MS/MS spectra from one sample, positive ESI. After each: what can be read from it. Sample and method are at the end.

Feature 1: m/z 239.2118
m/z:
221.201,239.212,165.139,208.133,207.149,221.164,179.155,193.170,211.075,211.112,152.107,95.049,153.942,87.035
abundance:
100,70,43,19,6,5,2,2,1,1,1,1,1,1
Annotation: C14H27N2O+; most likely C14H26N2O as [M+H]+. No structure assigned. Estimated probability 0.84. Retention time: 410 s.

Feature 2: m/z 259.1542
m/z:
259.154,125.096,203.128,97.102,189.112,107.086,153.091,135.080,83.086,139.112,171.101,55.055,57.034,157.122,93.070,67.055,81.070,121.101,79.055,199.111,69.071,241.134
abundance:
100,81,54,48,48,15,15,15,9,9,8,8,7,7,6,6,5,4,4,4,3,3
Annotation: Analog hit: Diethyl 2-methyl-3-oxosuccinate | CCOC(=O)C(=O)C(C)C(=O)OCC | [M+H]+ | delta +56.0626 | +C4H8. So [M+H]+ of C13H22O5. The formula is firmer than the structure. Retention time: 412 s.

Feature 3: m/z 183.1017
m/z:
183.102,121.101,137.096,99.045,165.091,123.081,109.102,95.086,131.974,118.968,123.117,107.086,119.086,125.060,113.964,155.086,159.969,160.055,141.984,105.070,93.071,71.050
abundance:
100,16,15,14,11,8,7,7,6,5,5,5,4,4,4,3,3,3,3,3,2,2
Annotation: C10H15O3+; most likely C10H14O3 as [M+H]+. No structure assigned. Estimated probability 0.77. Retention time: 412 s.

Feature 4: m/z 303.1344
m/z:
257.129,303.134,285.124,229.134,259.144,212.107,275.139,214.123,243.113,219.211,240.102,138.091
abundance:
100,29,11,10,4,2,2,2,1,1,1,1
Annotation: C16H19N2O4+; most likely C16H18N2O4 as [M+H]+. No structure assigned. Estimated probability 0.93. Retention time: 461 s.
Ranked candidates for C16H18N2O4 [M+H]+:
- C=CC1=C(C)C(=CC2=C(C)C(CCC(=O)O)C(=O)N2)NC1=O: 10%
- CCC1=C(C)C(=O)NC1=CC1=NC(=O)C(CCC(=O)O)=C1C (in silico): 7%
- other: 83%

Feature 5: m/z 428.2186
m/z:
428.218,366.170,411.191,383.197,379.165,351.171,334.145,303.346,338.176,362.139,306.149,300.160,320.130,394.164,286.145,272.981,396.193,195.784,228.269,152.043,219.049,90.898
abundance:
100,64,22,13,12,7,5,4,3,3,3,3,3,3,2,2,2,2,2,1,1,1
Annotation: The ion is C23H30N3O5+. Estimated probability 1.00. Retention time: 462 s.

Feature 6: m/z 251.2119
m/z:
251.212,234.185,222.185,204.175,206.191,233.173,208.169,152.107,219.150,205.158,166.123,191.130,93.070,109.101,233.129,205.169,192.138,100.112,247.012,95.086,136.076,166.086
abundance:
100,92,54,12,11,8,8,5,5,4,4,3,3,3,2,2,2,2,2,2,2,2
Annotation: The ion is C15H27N2O+. Estimated probability 0.95. Retention time: 410 s.

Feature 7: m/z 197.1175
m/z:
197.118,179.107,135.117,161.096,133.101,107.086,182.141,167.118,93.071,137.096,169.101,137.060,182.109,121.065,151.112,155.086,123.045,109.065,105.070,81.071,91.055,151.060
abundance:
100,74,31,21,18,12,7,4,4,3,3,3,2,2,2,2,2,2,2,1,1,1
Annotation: [M+H]+, C11H16O3, CC1(C)CC(O)CC2(C)OC(=O)C=C12, Loliolide [level 2]. Retention time: 415 s.

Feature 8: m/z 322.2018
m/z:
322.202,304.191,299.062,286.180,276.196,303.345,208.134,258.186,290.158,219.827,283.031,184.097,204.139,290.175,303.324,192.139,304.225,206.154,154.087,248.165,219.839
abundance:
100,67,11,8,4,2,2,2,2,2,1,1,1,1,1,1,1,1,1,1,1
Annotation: C18H28NO4+; most likely C18H27NO4 as [M+H]+. No structure assigned. Estimated probability 0.94. Retention time: 417 s.

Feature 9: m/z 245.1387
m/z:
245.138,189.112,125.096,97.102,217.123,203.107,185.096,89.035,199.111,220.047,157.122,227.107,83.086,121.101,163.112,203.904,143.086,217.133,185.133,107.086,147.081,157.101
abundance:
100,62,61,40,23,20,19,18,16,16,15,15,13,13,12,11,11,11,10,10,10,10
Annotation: The ion is C12H21O5+. Estimated probability 0.90. Retention time: 414 s.

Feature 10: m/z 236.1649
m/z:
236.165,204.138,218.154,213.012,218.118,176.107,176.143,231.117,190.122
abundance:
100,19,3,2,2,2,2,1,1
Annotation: The ion is C14H22NO2+. Estimated probability 0.99. Retention time: 422 s.

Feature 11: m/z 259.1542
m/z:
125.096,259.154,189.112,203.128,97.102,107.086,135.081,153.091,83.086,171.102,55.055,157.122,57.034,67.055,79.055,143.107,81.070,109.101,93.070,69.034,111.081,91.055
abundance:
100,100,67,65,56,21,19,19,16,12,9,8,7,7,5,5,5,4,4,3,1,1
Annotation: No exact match. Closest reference: Diethyl 2-methyl-3-oxosuccinate, CCOC(=O)C(=O)C(C)C(=O)OCC ([M+H]+ 203.0914), shifted by +56.0626 (+C4H8). That gives C13H22O5 ([M+H]+). The scaffold is a hypothesis. Retention time: 440 s.

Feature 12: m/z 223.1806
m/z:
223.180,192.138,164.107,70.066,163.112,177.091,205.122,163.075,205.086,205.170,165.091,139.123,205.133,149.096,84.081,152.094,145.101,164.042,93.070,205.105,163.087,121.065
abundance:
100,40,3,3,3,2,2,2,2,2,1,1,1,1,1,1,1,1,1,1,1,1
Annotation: C13H23N2O+; most likely C13H22N2O as [M+H]+. No structure assigned. Estimated probability 0.92. Retention time: 412 s.

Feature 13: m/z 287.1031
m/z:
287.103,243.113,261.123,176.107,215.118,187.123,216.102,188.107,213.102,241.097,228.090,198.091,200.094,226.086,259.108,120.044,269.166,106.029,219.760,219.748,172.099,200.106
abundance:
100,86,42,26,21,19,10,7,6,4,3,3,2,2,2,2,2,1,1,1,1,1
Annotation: The ion is C15H15N2O4+. Estimated probability 0.96. Retention time: 473 s.

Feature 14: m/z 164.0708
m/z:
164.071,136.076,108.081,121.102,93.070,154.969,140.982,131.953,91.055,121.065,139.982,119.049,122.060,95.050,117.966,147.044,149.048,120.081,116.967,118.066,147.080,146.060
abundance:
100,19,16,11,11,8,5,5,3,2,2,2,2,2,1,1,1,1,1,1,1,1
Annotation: The ion is C9H10NO2+. Estimated probability 1.00. Retention time: 447 s.

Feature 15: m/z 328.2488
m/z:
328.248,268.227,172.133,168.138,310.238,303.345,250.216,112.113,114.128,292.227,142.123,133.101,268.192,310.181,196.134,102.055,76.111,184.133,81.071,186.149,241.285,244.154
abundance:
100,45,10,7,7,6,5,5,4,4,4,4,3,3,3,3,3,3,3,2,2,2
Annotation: Best ion formula, uncertain: C18H34NO4+. Estimated probability 0.87. Retention time: 476 s.

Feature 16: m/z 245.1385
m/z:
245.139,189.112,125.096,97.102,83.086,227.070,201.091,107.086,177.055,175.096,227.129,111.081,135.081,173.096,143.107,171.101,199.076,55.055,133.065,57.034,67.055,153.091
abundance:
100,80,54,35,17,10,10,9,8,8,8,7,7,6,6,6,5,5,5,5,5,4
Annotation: The ion is C12H21O5+. Estimated probability 0.98. Retention time: 440 s.

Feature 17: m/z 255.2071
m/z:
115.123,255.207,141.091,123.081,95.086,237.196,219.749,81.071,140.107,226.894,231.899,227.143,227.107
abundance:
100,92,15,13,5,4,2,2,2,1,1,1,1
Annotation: The ion is C14H27N2O2+. Estimated probability 0.99. Retention time: 417 s.

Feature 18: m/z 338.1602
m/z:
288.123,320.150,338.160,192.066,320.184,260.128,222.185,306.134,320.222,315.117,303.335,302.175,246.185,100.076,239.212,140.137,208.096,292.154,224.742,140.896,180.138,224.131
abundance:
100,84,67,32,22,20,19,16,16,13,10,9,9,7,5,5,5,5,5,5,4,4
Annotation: C17H24NO6+; most likely C17H23NO6 as [M+H]+. No structure assigned. Estimated probability 0.91. Retention time: 448 s.

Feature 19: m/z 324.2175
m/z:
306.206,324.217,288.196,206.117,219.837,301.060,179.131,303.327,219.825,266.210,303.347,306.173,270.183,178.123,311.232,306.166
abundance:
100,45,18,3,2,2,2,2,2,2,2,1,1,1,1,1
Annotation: C18H30NO4+; most likely C18H29NO4 as [M+H]+. No structure assigned. Estimated probability 0.97. Retention time: 471 s.

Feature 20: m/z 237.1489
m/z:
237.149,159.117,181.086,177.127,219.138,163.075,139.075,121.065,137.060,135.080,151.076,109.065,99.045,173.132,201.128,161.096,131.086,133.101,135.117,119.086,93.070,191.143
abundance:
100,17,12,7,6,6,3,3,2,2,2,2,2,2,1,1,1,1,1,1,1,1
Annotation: The ion is C14H21O3+. Estimated probability 1.00. Retention time: 475 s.

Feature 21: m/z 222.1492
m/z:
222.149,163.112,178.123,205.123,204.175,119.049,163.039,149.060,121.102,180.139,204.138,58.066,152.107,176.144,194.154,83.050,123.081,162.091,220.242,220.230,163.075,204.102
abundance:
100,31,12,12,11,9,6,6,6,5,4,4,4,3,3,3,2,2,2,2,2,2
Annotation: The ion is C13H20NO2+. Estimated probability 0.99. Retention time: 460 s.

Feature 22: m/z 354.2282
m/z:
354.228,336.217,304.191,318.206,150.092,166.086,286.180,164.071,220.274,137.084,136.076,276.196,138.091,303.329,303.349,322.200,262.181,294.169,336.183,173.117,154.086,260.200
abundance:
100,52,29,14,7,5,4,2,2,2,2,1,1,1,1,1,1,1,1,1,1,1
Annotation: C19H32NO5+; most likely C19H31NO5 as [M+H]+. No structure assigned. Estimated probability 0.96. Retention time: 447 s.

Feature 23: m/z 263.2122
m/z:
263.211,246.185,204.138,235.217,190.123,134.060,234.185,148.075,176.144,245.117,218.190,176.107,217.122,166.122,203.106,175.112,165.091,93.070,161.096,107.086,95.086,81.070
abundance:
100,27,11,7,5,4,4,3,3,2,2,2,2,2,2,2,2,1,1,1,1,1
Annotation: The ion is C16H27N2O+. Estimated probability 0.94. Retention time: 481 s.

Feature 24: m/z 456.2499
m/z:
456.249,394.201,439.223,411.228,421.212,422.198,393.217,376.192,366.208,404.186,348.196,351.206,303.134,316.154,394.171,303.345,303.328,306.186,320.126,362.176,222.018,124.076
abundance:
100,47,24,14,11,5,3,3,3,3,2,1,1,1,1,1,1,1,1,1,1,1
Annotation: The ion is C25H34N3O5+. Estimated probability 0.97. Retention time: 460 s.

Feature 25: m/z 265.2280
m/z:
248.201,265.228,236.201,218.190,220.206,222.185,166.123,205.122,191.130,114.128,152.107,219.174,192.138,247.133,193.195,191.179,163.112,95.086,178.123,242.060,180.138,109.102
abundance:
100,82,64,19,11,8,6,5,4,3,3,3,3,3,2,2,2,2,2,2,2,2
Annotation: The ion is C16H29N2O+. Estimated probability 0.94. Retention time: 450 s.

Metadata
Listed for the study as a whole: Synechococcus, environmental samples
MS platform: Orbitrap QExactive HF
Preparation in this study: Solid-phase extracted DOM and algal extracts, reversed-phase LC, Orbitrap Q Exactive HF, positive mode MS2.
Run details: material: algal extract
Title: DOM Interlab-LCMS 2021 - lab15
Repository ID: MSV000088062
